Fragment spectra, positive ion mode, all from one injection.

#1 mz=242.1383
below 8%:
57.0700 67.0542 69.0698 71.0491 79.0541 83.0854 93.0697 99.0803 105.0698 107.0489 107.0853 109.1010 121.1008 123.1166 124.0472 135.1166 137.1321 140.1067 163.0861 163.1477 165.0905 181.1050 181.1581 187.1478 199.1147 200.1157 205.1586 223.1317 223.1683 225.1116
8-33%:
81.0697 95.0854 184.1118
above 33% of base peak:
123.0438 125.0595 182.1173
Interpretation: The ion is C12H20NO4+. Confidence 0.98. Eluted at 285 s.
Annotated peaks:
225.1116 = C12H17O4+ loss of NH3
182.1173 = C10H16NO2+ loss of C2H4O2
165.0905 = C10H13O2+ loss of C2H7NO2
125.0595 = C7H9O2+
123.0438 = C7H7O2+
121.1008 = C9H13+
109.1010 = C8H13+
107.0853 = C8H11+
107.0489 = C7H7O+
99.0803 = C6H11O+
95.0854 = C7H11+
81.0697 = C6H9+

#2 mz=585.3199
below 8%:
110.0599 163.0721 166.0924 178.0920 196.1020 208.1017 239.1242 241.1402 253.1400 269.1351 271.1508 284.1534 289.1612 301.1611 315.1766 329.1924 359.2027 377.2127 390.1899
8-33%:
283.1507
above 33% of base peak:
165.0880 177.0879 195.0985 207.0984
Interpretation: No annotation. Eluted at 283 s.

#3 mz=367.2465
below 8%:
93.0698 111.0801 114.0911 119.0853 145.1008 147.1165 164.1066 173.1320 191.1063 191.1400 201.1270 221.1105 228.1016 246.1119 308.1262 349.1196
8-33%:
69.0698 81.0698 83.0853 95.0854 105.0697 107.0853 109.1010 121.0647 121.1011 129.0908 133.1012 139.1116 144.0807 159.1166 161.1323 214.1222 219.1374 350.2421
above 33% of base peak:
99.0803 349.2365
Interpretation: The ion is C21H35O5+. Confidence 1.00. Eluted at 285 s.
Annotated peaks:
349.2365 = C21H33O4+ loss of H2O
219.1374 = C14H19O2+
201.1270 = C14H17O+
191.1063 = C12H15O2+
173.1320 = C13H17+
161.1323 = C12H17+
159.1166 = C12H15+
147.1165 = C11H15+
145.1008 = C11H13+
139.1116 = C9H15O+
133.1012 = C10H13+
129.0908 = C7H13O2+
121.1011 = C9H13+
121.0647 = C8H9O+
119.0853 = C9H11+
111.0801 = C7H11O+
109.1010 = C8H13+
107.0853 = C8H11+
105.0697 = C8H9+
99.0803 = C6H11O+
95.0854 = C7H11+
93.0698 = C7H9+
83.0853 = C6H11+
81.0698 = C6H9+
69.0698 = C5H9+

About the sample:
Species: Alternaria
Acquired on: Q Exactive
Material: fungal culture extract
Time: 3 weeks
Extract: ethyl acetate
Method: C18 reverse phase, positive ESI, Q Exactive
Study: Chemical and Genetic Fungal Diversity
Keywords: LCMS, ALTERNARIA
